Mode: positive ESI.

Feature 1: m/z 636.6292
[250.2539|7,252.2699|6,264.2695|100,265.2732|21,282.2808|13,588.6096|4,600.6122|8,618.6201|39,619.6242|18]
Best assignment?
Lipid: Cer 18:1;O2/23:0 (C41H81NO3, [M+H]+). Double-bond positions are not determined. Observed at 571 s.
Peaks:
  250.2539 C17H32N+
  252.2699 C17H34N+
  264.2695 C18H34N+
  282.2808 C18H36NO+
  588.6096 C40H78NO+
  600.6122 C41H78NO+
  618.6201 C41H80NO2+

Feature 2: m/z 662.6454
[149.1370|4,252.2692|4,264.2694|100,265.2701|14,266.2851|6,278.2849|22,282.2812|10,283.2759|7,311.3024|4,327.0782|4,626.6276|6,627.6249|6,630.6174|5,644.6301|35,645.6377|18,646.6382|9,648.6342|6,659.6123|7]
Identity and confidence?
Lipid: Cer 18:1;O2/25:1 (C43H83NO3, [M+H]+). Observed at 577 s.
Peaks:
  252.2692 C17H34N+
  264.2694 C18H34N+
  266.2851 C18H36N+
  278.2849 C19H36N+
  282.2812 C18H36NO+
  626.6276 C43H80NO+
  630.6174 C42H80NO2+

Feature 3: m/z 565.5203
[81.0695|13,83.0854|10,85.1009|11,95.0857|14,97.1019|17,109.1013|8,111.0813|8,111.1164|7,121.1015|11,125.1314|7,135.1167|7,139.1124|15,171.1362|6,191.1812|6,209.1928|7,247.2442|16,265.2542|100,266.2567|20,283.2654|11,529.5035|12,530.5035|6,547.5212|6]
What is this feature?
Ion formula C36H69O4+; adduct and structure open. Observed at 581 s.
Peaks:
  81.0695 C6H9+
  83.0854 C6H11+
  85.1009 C6H13+
  95.0857 C7H11+
  97.1019 C7H13+
  109.1013 C8H13+
  111.0813 C7H11O+
  111.1164 C8H15+
  121.1015 C9H13+
  135.1167 C10H15+
  139.1124 C9H15O+
  265.2542 C18H33O+

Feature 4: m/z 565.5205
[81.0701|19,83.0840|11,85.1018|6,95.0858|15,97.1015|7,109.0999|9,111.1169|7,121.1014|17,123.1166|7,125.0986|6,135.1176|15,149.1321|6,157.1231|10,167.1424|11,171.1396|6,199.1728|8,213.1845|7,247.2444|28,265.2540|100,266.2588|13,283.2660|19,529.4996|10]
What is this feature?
Ion formula C36H69O4+; adduct and structure open. Observed at 582 s.
Peaks:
  81.0701 C6H9+
  85.1018 C6H13+
  95.0858 C7H11+
  97.1015 C7H13+
  111.1169 C8H15+
  121.1014 C9H13+
  123.1166 C9H15+
  135.1176 C10H15+
  149.1321 C11H17+
  157.1231 C9H17O2+
  167.1424 C11H19O+
  213.1845 C13H25O2+
  265.2540 C18H33O+
  529.4996 C36H65O2+

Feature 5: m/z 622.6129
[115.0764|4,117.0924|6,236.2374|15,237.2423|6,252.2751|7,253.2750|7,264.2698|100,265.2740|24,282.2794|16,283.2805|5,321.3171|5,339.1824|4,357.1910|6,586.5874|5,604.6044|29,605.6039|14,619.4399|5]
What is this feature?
Level 3: Cer 18:1;O2/22:0 | C40H79NO3 | [M+H]+. Double-bond positions are not determined. Observed at 582 s.
Peaks:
  115.0764 C6H11O2+
  236.2374 C16H30N+
  264.2698 C18H34N+
  282.2794 C18H36NO+
  321.3171 C22H41O+
  604.6044 C40H78NO2+

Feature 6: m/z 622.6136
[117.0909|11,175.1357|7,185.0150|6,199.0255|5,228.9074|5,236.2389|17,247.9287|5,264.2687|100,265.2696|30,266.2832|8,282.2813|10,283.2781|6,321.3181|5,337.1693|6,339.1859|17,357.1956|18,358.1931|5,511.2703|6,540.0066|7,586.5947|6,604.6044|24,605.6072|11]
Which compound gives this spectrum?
Cer 18:1;O2/22:0, C40H79NO3, [M+H]+; ceramide by its class-specific fragments. Double-bond positions are not determined. Observed at 586 s.
Peaks:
  117.0909 C6H13O2+
  236.2389 C16H30N+
  264.2687 C18H34N+
  586.5947 C40H76NO+
  604.6044 C40H78NO2+

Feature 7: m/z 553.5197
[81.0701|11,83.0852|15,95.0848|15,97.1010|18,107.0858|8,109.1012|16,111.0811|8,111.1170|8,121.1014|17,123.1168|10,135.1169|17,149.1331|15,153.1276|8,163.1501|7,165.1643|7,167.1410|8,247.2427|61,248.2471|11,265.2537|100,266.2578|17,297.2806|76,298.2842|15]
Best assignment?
Ion formula C35H69O4+; adduct and structure open. Observed at 587 s.
Peaks:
  81.0701 C6H9+
  83.0852 C6H11+
  95.0848 C7H11+
  97.1010 C7H13+
  107.0858 C8H11+
  109.1012 C8H13+
  111.0811 C7H11O+
  111.1170 C8H15+
  121.1014 C9H13+
  123.1168 C9H15+
  135.1169 C10H15+
  149.1331 C11H17+
  153.1276 C10H17O+
  165.1643 C12H21+
  247.2427 C18H31+
  265.2537 C18H33O+
  297.2806 C19H37O2+

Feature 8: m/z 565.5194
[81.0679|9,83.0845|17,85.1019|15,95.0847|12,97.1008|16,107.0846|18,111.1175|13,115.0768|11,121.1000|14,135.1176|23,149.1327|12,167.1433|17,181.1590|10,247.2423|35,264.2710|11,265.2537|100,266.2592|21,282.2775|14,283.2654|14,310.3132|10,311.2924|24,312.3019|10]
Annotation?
Ion formula C36H69O4+; adduct and structure open. Likely class: Fatty Acyls. Observed at 591 s.
Peaks:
  85.1019 C6H13+
  95.0847 C7H11+
  97.1008 C7H13+
  111.1175 C8H15+
  135.1176 C10H15+
  149.1327 C11H17+
  167.1433 C11H19O+
  181.1590 C12H21O+
  247.2423 C18H31+
  265.2537 C18H33O+

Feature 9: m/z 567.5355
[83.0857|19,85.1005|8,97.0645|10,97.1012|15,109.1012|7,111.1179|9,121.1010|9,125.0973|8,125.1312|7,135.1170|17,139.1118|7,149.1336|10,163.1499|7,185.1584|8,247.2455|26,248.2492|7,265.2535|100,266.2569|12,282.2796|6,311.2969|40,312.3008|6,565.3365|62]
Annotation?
Ion formula C36H71O4+; adduct and structure open. Likely class: Fatty Acyls. Observed at 592 s.
Peaks:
  83.0857 C6H11+
  85.1005 C6H13+
  97.0645 C6H9O+
  97.1012 C7H13+
  109.1012 C8H13+
  111.1179 C8H15+
  121.1010 C9H13+
  135.1170 C10H15+
  139.1118 C9H15O+
  149.1336 C11H17+
  265.2535 C18H33O+

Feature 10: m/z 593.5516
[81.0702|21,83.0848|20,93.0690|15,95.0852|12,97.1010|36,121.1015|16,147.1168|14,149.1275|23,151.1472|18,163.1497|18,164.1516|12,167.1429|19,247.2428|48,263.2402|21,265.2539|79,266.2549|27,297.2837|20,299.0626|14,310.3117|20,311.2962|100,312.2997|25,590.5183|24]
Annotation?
Ion formula C38H73O4+; adduct and structure open. Observed at 593 s.
Peaks:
  81.0702 C6H9+
  83.0848 C6H11+
  95.0852 C7H11+
  97.1010 C7H13+
  121.1015 C9H13+
  147.1168 C11H15+
  167.1429 C11H19O+
  247.2428 C18H31+
  265.2539 C18H33O+
  311.2962 C20H39O2+

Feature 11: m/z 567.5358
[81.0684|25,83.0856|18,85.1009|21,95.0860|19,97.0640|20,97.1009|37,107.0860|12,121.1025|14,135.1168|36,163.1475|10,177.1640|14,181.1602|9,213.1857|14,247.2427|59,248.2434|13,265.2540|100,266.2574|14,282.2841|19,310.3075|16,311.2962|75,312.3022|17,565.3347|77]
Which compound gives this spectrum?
Ion formula C36H71O4+; adduct and structure open. Observed at 594 s.
Peaks:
  83.0856 C6H11+
  85.1009 C6H13+
  95.0860 C7H11+
  97.0640 C6H9O+
  97.1009 C7H13+
  107.0860 C8H11+
  135.1168 C10H15+
  163.1475 C12H19+
  177.1640 C13H21+
  213.1857 C13H25O2+
  247.2427 C18H31+
  265.2540 C18H33O+
  311.2962 C20H39O2+

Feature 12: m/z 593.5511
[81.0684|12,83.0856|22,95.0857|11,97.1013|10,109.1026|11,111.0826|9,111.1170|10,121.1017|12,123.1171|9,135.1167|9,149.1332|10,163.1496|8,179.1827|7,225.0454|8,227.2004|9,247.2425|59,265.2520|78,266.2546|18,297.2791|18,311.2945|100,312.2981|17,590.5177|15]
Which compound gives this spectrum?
Ion formula C38H73O4+; adduct and structure open. Observed at 595 s.
Peaks:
  83.0856 C6H11+
  95.0857 C7H11+
  97.1013 C7H13+
  111.1170 C8H15+
  121.1017 C9H13+
  123.1171 C9H15+
  135.1167 C10H15+
  149.1332 C11H17+
  227.2004 C14H27O2+
  247.2425 C18H31+
  265.2520 C18H33O+
  297.2791 C19H37O2+
  311.2945 C20H39O2+

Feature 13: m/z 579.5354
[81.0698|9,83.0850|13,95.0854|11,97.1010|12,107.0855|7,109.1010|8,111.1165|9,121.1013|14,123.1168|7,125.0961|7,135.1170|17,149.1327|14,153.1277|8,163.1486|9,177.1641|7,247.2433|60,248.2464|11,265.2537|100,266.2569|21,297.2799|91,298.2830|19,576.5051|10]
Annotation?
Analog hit: DG 36:2 | [M+H]+ | delta -42.0106 | -C2H2O. 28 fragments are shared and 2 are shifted. Ion C37H71O4+, neutral C37H70O4. The link is tentative. Observed at 596 s.
Peaks:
  81.0698 C6H9+
  83.0850 C6H11+
  95.0854 C7H11+
  97.1010 C7H13+
  109.1010 C8H13+
  111.1165 C8H15+
  121.1013 C9H13+
  123.1168 C9H15+
  125.0961 C8H13O+
  135.1170 C10H15+
  149.1327 C11H17+
  153.1277 C10H17O+
  163.1486 C12H19+
  177.1641 C13H21+
  247.2433 C18H31+
  265.2537 C18H33O+
  297.2799 C19H37O2+

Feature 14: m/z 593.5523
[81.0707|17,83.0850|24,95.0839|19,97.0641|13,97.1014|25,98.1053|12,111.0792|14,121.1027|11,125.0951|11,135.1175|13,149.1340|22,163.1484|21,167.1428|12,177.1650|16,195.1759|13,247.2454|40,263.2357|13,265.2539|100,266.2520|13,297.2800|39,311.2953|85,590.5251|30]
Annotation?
Ion formula C38H73O4+; adduct and structure open. Likely class: Fatty Acyls. Observed at 597 s.
Peaks:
  81.0707 C6H9+
  83.0850 C6H11+
  97.0641 C6H9O+
  97.1014 C7H13+
  135.1175 C10H15+
  163.1484 C12H19+
  167.1428 C11H19O+
  177.1650 C13H21+
  265.2539 C18H33O+
  297.2800 C19H37O2+
  311.2953 C20H39O2+

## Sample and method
Species: Homo sapiens
Acquired on: maXis
Study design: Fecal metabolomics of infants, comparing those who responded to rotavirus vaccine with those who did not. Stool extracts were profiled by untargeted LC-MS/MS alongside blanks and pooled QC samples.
Sample metadata: material: stool; cesarean delivery: No; extract: 90% ethanol; treatment: antibiotic use: <1 week; clinical group: rotavirus vaccine responder
Dataset: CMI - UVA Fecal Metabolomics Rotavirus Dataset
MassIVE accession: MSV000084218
